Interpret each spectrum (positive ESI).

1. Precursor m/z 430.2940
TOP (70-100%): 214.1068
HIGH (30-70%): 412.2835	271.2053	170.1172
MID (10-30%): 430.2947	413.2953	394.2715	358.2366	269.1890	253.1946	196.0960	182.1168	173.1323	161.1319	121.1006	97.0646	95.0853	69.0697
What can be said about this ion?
[M+H]+ of C26H39NO4; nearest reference C1(C)CC(C)C2C(C=CC(C3(C)OC3C)C2C(=O)c2c(O)c(C(C)CC)n(C)c2O)C1, or a close isomer. Retention time: 9 s.
Fragment ions: 69.0697 C5H9+ | 95.0853 C7H11+ | 97.0646 C6H9O+ | 121.1006 C9H13+ | 161.1319 C12H17+ | 170.1172 C9H16NO2+ | 182.1168 C10H16NO2+ | 196.0960 C10H14NO3+ | 214.1068 C10H16NO4+ | 358.2366 C22H32NO3+ (loss of C4H8O) | 412.2835 C26H38NO3+ (loss of H2O) | 430.2947 precursor

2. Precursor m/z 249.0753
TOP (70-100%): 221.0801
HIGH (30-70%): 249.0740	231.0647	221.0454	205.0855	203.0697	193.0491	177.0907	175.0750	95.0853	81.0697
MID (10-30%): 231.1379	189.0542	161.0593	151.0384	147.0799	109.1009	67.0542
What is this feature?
The ion is C13H13O5+. (p = 0.98). Retention time: 10 s.
Fragment ions: 67.0542 C5H7+ | 81.0697 C6H9+ | 147.0799 C10H11O+ | 151.0384 C8H7O3+ (loss of C5H6O2) | 161.0593 C10H9O2+ (loss of C3H4O3) | 175.0750 C11H11O2+ (loss of C2H2O3) | 177.0907 C11H13O2+ (loss of C2O3) | 189.0542 C11H9O3+ (loss of C2H4O2) | 193.0491 C10H9O4+ (loss of C3H4O) | 203.0697 C12H11O3+ (loss of CH2O2) | 205.0855 C12H13O3+ (loss of CO2) | 221.0801 C12H13O4+ (loss of CO) | 231.0647 C13H11O4+ (loss of H2O) | 249.0740 precursor

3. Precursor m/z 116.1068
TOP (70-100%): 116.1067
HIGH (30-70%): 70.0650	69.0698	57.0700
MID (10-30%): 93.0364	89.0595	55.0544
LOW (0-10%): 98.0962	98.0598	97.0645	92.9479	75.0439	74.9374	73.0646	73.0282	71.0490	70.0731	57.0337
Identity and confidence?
The ion is C6H14NO+. (p = 1.00). Retention time: 10 s.
Fragment ions: 55.0544 C4H7+ (loss of C2H7NO) | 57.0337 C3H5O+ (loss of C3H9N) | 57.0700 C4H9+ (loss of C2H5NO) | 69.0698 C5H9+ (loss of CH5NO) | 70.0650 C4H8N+ (loss of C2H6O) | 71.0490 C4H7O+ (loss of C2H7N) | 73.0646 C4H9O+ (loss of C2H5N) | 98.0962 C6H12N+ (loss of H2O) | 116.1067 precursor

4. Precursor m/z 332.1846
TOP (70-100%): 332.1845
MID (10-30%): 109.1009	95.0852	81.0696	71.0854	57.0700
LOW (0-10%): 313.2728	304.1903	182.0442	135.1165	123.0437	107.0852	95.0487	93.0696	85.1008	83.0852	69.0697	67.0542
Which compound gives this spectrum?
The ion is C19H26NO4+. (p = 1.00). Retention time: 12 s.
Fragment ions: 57.0700 C4H9+ | 67.0542 C5H7+ | 69.0697 C5H9+ | 71.0854 C5H11+ | 81.0696 C6H9+ | 83.0852 C6H11+ | 85.1008 C6H13+ | 93.0696 C7H9+ | 95.0487 C6H7O+ | 95.0852 C7H11+ | 107.0852 C8H11+ | 109.1009 C8H13+ | 123.0437 C7H7O2+ | 135.1165 C10H15+ | 182.0442 C8H8NO4+ | 304.1903 C18H26NO3+ (loss of CO) | 332.1845 precursor

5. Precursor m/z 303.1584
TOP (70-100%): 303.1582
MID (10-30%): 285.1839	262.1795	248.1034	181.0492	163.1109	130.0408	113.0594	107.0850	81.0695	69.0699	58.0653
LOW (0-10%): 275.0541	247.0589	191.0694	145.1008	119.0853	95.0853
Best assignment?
The ion is C18H23O4+. (p = 0.96). Retention time: 12 s.
Fragment ions: 69.0699 C5H9+ | 81.0695 C6H9+ | 95.0853 C7H11+ | 107.0850 C8H11+ | 113.0594 C6H9O2+ | 119.0853 C9H11+ | 130.0408 C9H6O+• | 145.1008 C11H13+ | 163.1109 C11H15O+ | 181.0492 C9H9O4+ | 191.0694 C11H11O3+ | 248.1034 C14H16O4+• | 303.1582 precursor

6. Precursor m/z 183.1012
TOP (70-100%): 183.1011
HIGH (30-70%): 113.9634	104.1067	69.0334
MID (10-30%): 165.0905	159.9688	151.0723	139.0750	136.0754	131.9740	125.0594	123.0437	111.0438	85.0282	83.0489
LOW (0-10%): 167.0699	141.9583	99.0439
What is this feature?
The ion is C10H15O3+. (p = 0.98). Retention time: 14 s.
Fragment ions: 69.0334 C4H5O+ | 83.0489 C5H7O+ | 85.0282 C4H5O2+ (loss of C6H10O) | 99.0439 C5H7O2+ (loss of C5H8O) | 111.0438 C6H7O2+ (loss of C4H8O) | 123.0437 C7H7O2+ (loss of C3H8O) | 125.0594 C7H9O2+ (loss of C3H6O) | 139.0750 C8H11O2+ (loss of C2H4O) | 165.0905 C10H13O2+ (loss of H2O) | 167.0699 C9H11O3+ (loss of CH4) | 183.1011 precursor

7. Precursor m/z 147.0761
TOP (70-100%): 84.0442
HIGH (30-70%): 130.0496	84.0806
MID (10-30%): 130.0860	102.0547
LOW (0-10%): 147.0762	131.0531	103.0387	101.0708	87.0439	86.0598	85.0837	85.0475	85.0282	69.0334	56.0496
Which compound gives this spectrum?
Neutral formula C5H10N2O3 ([M+H]+); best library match Glutamine, SMILES N=C(O)CCC(N)C(=O)O. Stereochemistry is not determined. Belongs to Organic acids and derivatives > Carboxylic acids and derivatives. Retention time: 16 s.
Fragment ions: 56.0496 C3H6N+ (loss of C2H5NO3) | 84.0442 C4H6NO+ (loss of CH5NO2) | 85.0282 C4H5O2+ (loss of CH6N2O) | 101.0708 C4H9N2O+ (loss of CH2O2) | 102.0547 C4H8NO2+ (loss of CH3NO) | 130.0496 C5H8NO3+ (loss of NH3) | 147.0762 precursor

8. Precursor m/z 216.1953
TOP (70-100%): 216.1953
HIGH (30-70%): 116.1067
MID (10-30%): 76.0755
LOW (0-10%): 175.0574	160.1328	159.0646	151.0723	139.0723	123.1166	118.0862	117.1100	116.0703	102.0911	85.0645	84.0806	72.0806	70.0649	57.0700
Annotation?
Ion C12H26NO2+, likely [M+H]+ of C12H25NO2; structure open. (p = 0.97). Retention time: 17 s.
Fragment ions: 72.0806 C4H10N+ | 76.0755 C3H10NO+ | 85.0645 C5H9O+ | 116.0703 C5H10NO2+ | 116.1067 C6H14NO+ | 216.1953 precursor
Chance of each structure for C12H25NO2 [M+H]+: 0.30 1-(2-hydroxypropyl)-2,2,6,6-tetramethylpiperidin-4-ol, CC(O)CN1C(C)(C)CC(O)CC1(C)C | 0.08 1-(3-hydroxypropyl)-2,2,6,6-tetramethylpiperidin-4-ol, CC1(C)CC(O)CC(C)(C)N1CCCO (in silico) | 0.04 1-(2-methoxyethyl)-2,2,6,6-tetramethylpiperidin-4-ol, COCCN1C(C)(C)CC(O)CC1(C)C | 0.58 other

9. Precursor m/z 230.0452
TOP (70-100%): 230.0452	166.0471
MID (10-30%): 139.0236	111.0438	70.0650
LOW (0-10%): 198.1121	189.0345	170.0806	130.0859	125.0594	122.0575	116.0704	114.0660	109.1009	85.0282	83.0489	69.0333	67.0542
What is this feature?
Ion C7H13NNaO4S+, likely [M+Na]+ of C7H13NO4S; structure open. (p = 0.95). Retention time: 18 s.
Fragment ions: 67.0542 C5H7+ | 69.0333 C4H5O+ | 70.0650 C4H8N+ | 83.0489 C5H7O+ | 85.0282 C4H5O2+ | 111.0438 C6H7O2+ | 116.0704 C5H10NO2+ | 122.0575 C5H9NNaO+ | 125.0594 C7H9O2+ | 130.0859 C6H12NO2+ (loss of CHNaO2S) | 166.0471 C6H9NNaO3+ (loss of CH4OS) | 230.0452 precursor
Chance of each structure for C7H13NO4S [M+Na]+: 0.29 N-Acetylmethionine sulfoxide, CC(=O)NC(CCS(C)=O)C(=O)O | 0.71 other

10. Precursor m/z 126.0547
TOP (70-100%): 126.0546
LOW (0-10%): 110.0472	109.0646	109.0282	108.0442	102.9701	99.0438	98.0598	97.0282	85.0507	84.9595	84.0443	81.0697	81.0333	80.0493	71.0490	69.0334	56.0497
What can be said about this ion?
The ion is C6H8NO2+. (p = 0.98). Retention time: 19 s.
Fragment ions: 56.0497 C3H6N+ (loss of C3H2O2) | 69.0334 C4H5O+ (loss of C2H3NO) | 71.0490 C4H7O+ (loss of C2HNO) | 80.0493 C5H6N+ (loss of CH2O2) | 81.0333 C5H5O+ (loss of CH3NO) | 84.0443 C4H6NO+ (loss of C2H2O) | 97.0282 C5H5O2+ (loss of CH3N) | 98.0598 C5H8NO+ (loss of CO) | 99.0438 C5H7O2+ (loss of HCN) | 108.0442 C6H6NO+ (loss of H2O) | 109.0282 C6H5O2+ (loss of NH3) | 126.0546 precursor

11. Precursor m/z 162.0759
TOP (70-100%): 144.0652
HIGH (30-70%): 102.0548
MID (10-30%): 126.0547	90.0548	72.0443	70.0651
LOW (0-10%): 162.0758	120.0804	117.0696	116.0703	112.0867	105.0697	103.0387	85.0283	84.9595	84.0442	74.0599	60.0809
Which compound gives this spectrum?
Ion C6H12NO4+, likely [M+H]+ of C6H11NO4; structure open. (p = 0.91). Retention time: 20 s.
Fragment ions: 60.0809 C3H10N+ | 70.0651 C4H8N+ (loss of C2H4O4) | 72.0443 C3H6NO+ (loss of C3H6O3) | 74.0599 C3H8NO+ (loss of C3H4O3) | 84.0442 C4H6NO+ (loss of C2H6O3) | 85.0283 C4H5O2+ (loss of C2H7NO2) | 90.0548 C3H8NO2+ (loss of C3H4O2) | 102.0548 C4H8NO2+ (loss of C2H4O2) | 103.0387 C4H7O3+ (loss of C2H5NO) | 116.0703 C5H10NO2+ (loss of CH2O2) | 126.0547 C6H8NO2+ (loss of 2 H2O) | 144.0652 C6H10NO3+ (loss of H2O) | 162.0758 precursor

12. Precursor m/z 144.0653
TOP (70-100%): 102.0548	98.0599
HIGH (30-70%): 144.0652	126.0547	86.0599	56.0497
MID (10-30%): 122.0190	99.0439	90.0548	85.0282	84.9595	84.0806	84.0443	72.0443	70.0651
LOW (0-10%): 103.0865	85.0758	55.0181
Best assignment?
The ion is C6H10NO3+. May be an in-source fragment. (p = 0.99). Retention time: 21 s.
Fragment ions: 55.0181 C3H3O+ (loss of C3H7NO2) | 56.0497 C3H6N+ (loss of C3H4O3) | 70.0651 C4H8N+ (loss of C2H2O3) | 72.0443 C3H6NO+ (loss of C3H4O2) | 84.0443 C4H6NO+ (loss of C2H4O2) | 85.0282 C4H5O2+ (loss of C2H5NO) | 86.0599 C4H8NO+ (loss of C2H2O2) | 90.0548 C3H8NO2+ (loss of C3H2O) | 98.0599 C5H8NO+ (loss of CH2O2) | 99.0439 C5H7O2+ (loss of CH3NO) | 102.0548 C4H8NO2+ (loss of C2H2O) | 126.0547 C6H8NO2+ (loss of H2O) | 144.0652 precursor

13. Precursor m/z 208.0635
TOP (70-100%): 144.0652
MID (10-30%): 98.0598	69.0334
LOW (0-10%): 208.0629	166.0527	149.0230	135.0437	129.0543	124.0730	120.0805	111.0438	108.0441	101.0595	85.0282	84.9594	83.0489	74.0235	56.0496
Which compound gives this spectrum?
Ion C7H14NO4S+, likely [M+H]+ of C7H13NO4S; structure open. Class: Carboxylic acids and derivatives. (p = 0.98). Retention time: 22 s.
Fragment ions: 56.0496 C3H6N+ | 69.0334 C4H5O+ | 74.0235 C2H4NO2+ | 83.0489 C5H7O+ | 85.0282 C4H5O2+ | 98.0598 C5H8NO+ | 101.0595 C5H9O2+ | 111.0438 C6H7O2+ (loss of CH7NO2S) | 129.0543 C6H9O3+ (loss of CH5NOS) | 144.0652 C6H10NO3+ (loss of CH4OS) | 166.0527 C5H12NO3S+ (loss of C2H2O) | 208.0629 precursor
Chance of each structure for C7H13NO4S [M+H]+: 0.46 N-Acetylmethionine sulfoxide, CC(=O)NC(CCS(C)=O)C(=O)O | 0.54 other

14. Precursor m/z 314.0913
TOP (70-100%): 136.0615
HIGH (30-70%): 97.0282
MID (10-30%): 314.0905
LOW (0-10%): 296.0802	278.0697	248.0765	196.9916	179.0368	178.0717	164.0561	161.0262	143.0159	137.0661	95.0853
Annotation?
Neutral formula C11H15N5O4S ([M+H]+); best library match 5'-Deoxy-5'-(methylsulfinyl)adenosine, SMILES CS(=O)CC1OC(n2cnc3c(N)ncnc32)C(O)C1O. Compound class: Nucleosides, nucleotides, and analogues / 5'-deoxyribonucleosides. Retention time: 22 s.
Fragment ions: 97.0282 C5H5O2+ | 136.0615 C5H6N5+ protonated adenine | 143.0159 C6H7O2S+ | 164.0561 C6H6N5O+ | 178.0717 C7H8N5O+ | 314.0905 precursor

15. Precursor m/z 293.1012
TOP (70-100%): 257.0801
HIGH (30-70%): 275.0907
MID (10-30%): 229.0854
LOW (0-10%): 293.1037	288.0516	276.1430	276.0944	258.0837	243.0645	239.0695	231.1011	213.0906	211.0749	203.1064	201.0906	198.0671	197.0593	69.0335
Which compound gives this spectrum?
Altenuene, C15H16O6, [M+H]+, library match (level 2). SMILES COc1cc(O)c2c(c1)C1=CC(O)C(O)CC1(C)OC2=O. Retention time: 26 s.
Fragment ions: 69.0335 C4H5O+ | 197.0593 C13H9O2+ (loss of C2H8O4) | 201.0906 C13H13O2+ (loss of C2H4O4) | 203.1064 C13H15O2+ (loss of C2H2O4) | 211.0749 C14H11O2+ (loss of CH6O4) | 213.0906 C14H13O2+ (loss of CH4O4) | 229.0854 C14H13O3+ (loss of CH2O2 + H2O) | 231.1011 C14H15O3+ (loss of CH2O3) | 239.0695 C15H11O3+ (loss of 3 H2O) | 257.0801 C15H13O4+ (loss of 2 H2O) | 275.0907 C15H15O5+ (loss of H2O) | 293.1037 precursor

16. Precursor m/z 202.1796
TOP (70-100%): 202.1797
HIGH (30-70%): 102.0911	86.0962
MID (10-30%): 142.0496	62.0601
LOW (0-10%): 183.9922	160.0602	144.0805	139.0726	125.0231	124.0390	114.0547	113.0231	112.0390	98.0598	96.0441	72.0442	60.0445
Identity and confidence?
The ion is C11H24NO2+. (p = 0.98). Retention time: 27 s.
Fragment ions: 60.0445 C2H6NO+ | 62.0601 C2H8NO+ | 72.0442 C3H6NO+ | 86.0962 C5H12N+ | 98.0598 C5H8NO+ | 102.0911 C5H12NO+ | 202.1797 precursor
Chance of each structure for C11H23NO2 [M+H]+: 0.19 4-Hydroxy-1-(2-hydroxyethyl)-2,2,6,6-tetramethylpiperidine, CC1(C)CC(O)CC(C)(C)N1CCO | 0.81 other

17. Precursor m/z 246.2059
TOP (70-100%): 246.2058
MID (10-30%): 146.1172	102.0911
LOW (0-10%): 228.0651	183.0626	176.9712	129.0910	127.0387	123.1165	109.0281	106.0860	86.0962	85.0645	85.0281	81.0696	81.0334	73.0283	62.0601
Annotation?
The ion is C13H28NO3+. (p = 0.94). Retention time: 27 s.
Fragment ions: 62.0601 C2H8NO+ | 73.0283 C3H5O2+ | 81.0334 C5H5O+ | 81.0696 C6H9+ | 85.0281 C4H5O2+ | 85.0645 C5H9O+ | 86.0962 C5H12N+ | 102.0911 C5H12NO+ | 106.0860 C4H12NO2+ | 123.1165 C9H15+ | 129.0910 C7H13O2+ | 146.1172 C7H16NO2+ | 246.2058 precursor

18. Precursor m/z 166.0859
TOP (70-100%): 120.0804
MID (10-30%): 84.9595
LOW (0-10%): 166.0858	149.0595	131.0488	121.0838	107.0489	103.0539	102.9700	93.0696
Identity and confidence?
The ion is C9H12NO2+. (p = 1.00). Retention time: 28 s.
Fragment ions: 120.0804 C8H10N+ (loss of CH2O2) | 166.0858 precursor

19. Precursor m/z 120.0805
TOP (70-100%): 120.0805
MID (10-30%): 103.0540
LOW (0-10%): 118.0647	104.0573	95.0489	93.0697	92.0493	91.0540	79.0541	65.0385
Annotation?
The ion is C8H10N+. (p = 1.00) Co-elutes with scan 18, which gives this ion as a fragment: possibly formed in the source. Retention time: 29 s.
Fragment ions: 65.0385 C5H5+ (loss of C3H5N) | 79.0541 C6H7+ (loss of C2H3N) | 91.0540 C7H7+ (loss of CH3N) | 92.0493 C6H6N+ (loss of C2H4) | 93.0697 C7H9+ (loss of HCN) | 103.0540 C8H7+ (loss of NH3) | 120.0805 precursor

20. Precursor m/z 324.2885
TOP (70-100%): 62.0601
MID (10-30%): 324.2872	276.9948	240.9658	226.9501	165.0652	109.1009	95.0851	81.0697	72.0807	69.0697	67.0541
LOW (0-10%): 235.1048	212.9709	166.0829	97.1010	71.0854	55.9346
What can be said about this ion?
Level 3: NAE 18:2 | C20H37NO2 | [M+H]+. Retention time: 32 s.
Fragment ions: 62.0601 C2H8NO+ | 67.0541 C5H7+ | 69.0697 C5H9+ | 71.0854 C5H11+ | 72.0807 C4H10N+ | 81.0697 C6H9+ | 95.0851 C7H11+ | 97.1010 C7H13+ | 109.1009 C8H13+ | 324.2872 precursor

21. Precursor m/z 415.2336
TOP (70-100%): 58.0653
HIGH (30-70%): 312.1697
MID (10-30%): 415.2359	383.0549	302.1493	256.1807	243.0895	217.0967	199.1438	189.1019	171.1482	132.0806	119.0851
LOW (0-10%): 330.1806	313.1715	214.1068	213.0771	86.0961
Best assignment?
Formula C22H30N4O4, ion [M+H]+. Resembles Tentoxin (CC(C)CC1NC(=O)C(C)N(C)C(=O)CNC(=O)C(=Cc2ccccc2)N(C)C1=O) but not peak for peak; possibly an isomer. Belongs to Organic acids and derivatives / Carboxylic acids and derivatives. Retention time: 33 s.
Fragment ions: 58.0653 C3H8N+ | 86.0961 C5H12N+ | 132.0806 C9H10N+ | 171.1482 C9H19N2O+ | 189.1019 C11H13N2O+ | 199.1438 C10H19N2O2+ | 217.0967 C12H13N2O2+ | 256.1807 C16H22N3+ | 302.1493 C16H20N3O3+ | 312.1697 C18H22N3O2+ | 330.1806 C18H24N3O3+ (loss of C4H7NO) | 415.2359 precursor

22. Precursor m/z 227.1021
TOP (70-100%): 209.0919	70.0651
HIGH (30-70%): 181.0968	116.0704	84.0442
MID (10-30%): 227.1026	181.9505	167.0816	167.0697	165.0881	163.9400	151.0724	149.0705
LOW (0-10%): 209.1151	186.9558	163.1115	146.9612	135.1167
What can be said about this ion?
Ion C10H15N2O4+, likely [M+H]+ of C10H14N2O4; structure open. (p = 0.90). Retention time: 34 s.
Fragment ions: 70.0651 C4H8N+ | 84.0442 C4H6NO+ | 116.0704 C5H10NO2+ | 149.0705 C8H9N2O+ (loss of C2H6O3) | 167.0697 C9H11O3+ (loss of CH4N2O) | 167.0816 C8H11N2O2+ (loss of C2H4O2) | 181.0968 C9H13N2O2+ (loss of CH2O2) | 209.0919 C10H13N2O3+ (loss of H2O) | 227.1026 precursor
Chance of each structure for C10H14N2O4 [M+H]+: 0.10 PyroGlu-Pro, O=C1CCC(C(=O)N2CCCC2C(=O)O)N1 | 0.04 Cyclo(Pro-Glu), O=C(O)CCC1NC(=O)C2CCCN2C1=O | 0.86 other

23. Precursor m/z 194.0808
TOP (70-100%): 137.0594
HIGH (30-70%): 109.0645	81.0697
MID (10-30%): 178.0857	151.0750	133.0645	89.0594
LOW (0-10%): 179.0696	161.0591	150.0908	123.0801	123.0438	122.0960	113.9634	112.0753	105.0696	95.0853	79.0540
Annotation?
The ion is C10H12NO3+. (p = 0.96). Retention time: 36 s.
Fragment ions: 79.0540 C6H7+ | 81.0697 C6H9+ | 89.0594 C4H9O2+ | 95.0853 C7H11+ (loss of C3HNO3) | 105.0696 C8H9+ (loss of C2H3NO3) | 109.0645 C7H9O+ (loss of C3H3NO2) | 123.0801 C8H11O+ (loss of C2HNO2) | 133.0645 C9H9O+ (loss of CH3NO2) | 137.0594 C8H9O2+ (loss of C2H3NO) | 150.0908 C9H12NO+ (loss of CO2) | 151.0750 C9H11O2+ (loss of HNCO)

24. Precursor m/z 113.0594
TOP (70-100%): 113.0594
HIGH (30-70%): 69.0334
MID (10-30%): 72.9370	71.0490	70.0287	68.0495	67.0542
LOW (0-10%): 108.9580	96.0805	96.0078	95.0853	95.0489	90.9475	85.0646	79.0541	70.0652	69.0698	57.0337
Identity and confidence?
The ion is C6H9O2+. (p = 1.00). Retention time: 37 s.
Fragment ions: 57.0337 C3H5O+ (loss of C3H4O) | 67.0542 C5H7+ (loss of CH2O2) | 69.0334 C4H5O+ (loss of C2H4O) | 69.0698 C5H9+ (loss of CO2) | 71.0490 C4H7O+ (loss of C2H2O) | 85.0646 C5H9O+ (loss of CO) | 95.0489 C6H7O+ (loss of H2O) | 113.0594 precursor
Chance of each structure for C6H10O3 [M+H-H2O]+: 0.14 (Hydroxyethyl)methacrylate, C=C(C)C(=O)OCCO | 0.86 other

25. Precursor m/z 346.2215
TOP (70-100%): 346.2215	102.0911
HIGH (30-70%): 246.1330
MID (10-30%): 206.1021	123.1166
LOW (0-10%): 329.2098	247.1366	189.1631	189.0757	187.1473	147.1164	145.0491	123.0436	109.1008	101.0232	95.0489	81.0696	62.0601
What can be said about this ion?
Ion C17H32NO6+, likely [M+H]+ of C17H31NO6; structure open. (p = 0.98). Retention time: 38 s.
Fragment ions: 62.0601 C2H8NO+ | 81.0696 C6H9+ | 95.0489 C6H7O+ | 102.0911 C5H12NO+ | 109.1008 C8H13+ | 123.0436 C7H7O2+ | 123.1166 C9H15+ | 145.0491 C6H9O4+ | 147.1164 C11H15+ | 187.1473 C14H19+ | 189.0757 C8H13O5+ | 189.1631 C14H21+ | 206.1021 C8H16NO5+ | 246.1330 C11H20NO5+ | 346.2215 precursor
Chance of each structure for C17H31NO6 [M+H]+: 0.16 CC1(C)CC(O)CC(C)(C)N1CCOC(=O)CCC(=O)OCCO (in silico) | 0.03 COC(=O)CC(OCCN1C(C)(C)CC(O)CC1(C)C)C(=O)OC | 0.81 other

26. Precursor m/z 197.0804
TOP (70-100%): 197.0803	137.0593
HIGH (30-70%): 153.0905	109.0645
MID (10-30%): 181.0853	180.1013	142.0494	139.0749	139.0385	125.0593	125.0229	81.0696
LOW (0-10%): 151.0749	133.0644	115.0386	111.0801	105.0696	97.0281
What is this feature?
Ion C10H13O4+, likely [M+H]+ of C10H12O4; structure open. (p = 0.92). Retention time: 38 s.
Fragment ions: 81.0696 C6H9+ | 97.0281 C5H5O2+ | 105.0696 C8H9+ (loss of C2H4O4) | 109.0645 C7H9O+ (loss of C3H4O3) | 111.0801 C7H11O+ (loss of C3H2O3) | 115.0386 C5H7O3+ (loss of C5H6O) | 125.0229 C6H5O3+ (loss of C4H8O) | 125.0593 C7H9O2+ (loss of C3H4O2) | 133.0644 C9H9O+ (loss of CH2O2 + H2O) | 137.0593 C8H9O2+ (loss of C2H4O2) | 139.0385 C7H7O3+ (loss of C3H6O) | 139.0749 C8H11O2+ (loss of C2H2O2) | 151.0749 C9H11O2+ (loss of CH2O2) | 153.0905 C9H13O2+ (loss of CO2) | 197.0803 precursor

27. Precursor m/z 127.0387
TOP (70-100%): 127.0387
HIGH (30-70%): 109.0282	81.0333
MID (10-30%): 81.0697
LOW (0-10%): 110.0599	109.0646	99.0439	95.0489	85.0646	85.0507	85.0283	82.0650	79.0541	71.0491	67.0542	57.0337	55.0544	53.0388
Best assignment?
The ion is C6H7O3+. (p = 1.00). Retention time: 39 s.
Fragment ions: 53.0388 C4H5+ (loss of C2H2O3) | 55.0544 C4H7+ (loss of C2O3) | 57.0337 C3H5O+ (loss of C3H2O2) | 71.0491 C4H7O+ (loss of C2O2) | 81.0333 C5H5O+ (loss of CH2O2) | 85.0283 C4H5O2+ (loss of C2H2O) | 99.0439 C5H7O2+ (loss of CO) | 109.0282 C6H5O2+ (loss of H2O) | 127.0387 precursor

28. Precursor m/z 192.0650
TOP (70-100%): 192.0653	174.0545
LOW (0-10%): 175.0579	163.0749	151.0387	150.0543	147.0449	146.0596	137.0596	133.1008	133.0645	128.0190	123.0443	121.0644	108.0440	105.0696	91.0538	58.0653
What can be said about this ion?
The ion is C10H10NO3+. (p = 1.00). Retention time: 40 s.
Fragment ions: 108.0440 C6H6NO+ (loss of C4H4O2) | 146.0596 C9H8NO+ (loss of CH2O2) | 150.0543 C8H8NO2+ (loss of C2H2O) | 151.0387 C8H7O3+ (loss of C2H3N) | 174.0545 C10H8NO2+ (loss of H2O) | 192.0653 precursor

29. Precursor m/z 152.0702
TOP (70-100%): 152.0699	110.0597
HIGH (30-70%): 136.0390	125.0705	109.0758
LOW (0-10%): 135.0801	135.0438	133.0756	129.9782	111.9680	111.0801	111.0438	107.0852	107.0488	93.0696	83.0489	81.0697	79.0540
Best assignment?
The ion is C8H10NO2+. (p = 1.00). Retention time: 41 s.
Fragment ions: 79.0540 C6H7+ (loss of C2H3NO2) | 83.0489 C5H7O+ (loss of C3H3NO) | 93.0696 C7H9+ (loss of CHNO2) | 107.0488 C7H7O+ (loss of CH3NO) | 110.0597 C6H8NO+ (loss of C2H2O) | 111.0438 C6H7O2+ (loss of C2H3N) | 135.0438 C8H7O2+ (loss of NH3) | 136.0390 C7H6NO2+ (loss of CH4) | 152.0699 precursor
Chance of each structure for C8H9NO2 [M+H]+: 0.19 Acetaminophen, CC(=O)Nc1ccc(O)cc1 | 0.05 1-(4-amino-2-hydroxyphenyl)ethanone, CC(=O)c1ccc(N)cc1O | 0.04 3-Acetamidophenol, CC(=O)Nc1cccc(O)c1 | 0.72 other

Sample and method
Species: Alternaria
Mass spectrometer: Q Exactive
Study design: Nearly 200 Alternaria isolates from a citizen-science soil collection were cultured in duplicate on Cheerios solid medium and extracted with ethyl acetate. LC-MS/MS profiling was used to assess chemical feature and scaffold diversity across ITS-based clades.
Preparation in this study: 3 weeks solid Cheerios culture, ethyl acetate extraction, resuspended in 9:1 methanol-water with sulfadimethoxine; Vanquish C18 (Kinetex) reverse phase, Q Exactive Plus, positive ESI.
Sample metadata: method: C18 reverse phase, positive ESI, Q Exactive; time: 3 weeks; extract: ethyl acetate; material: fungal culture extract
Title: Chemical and Genetic Fungal Diversity
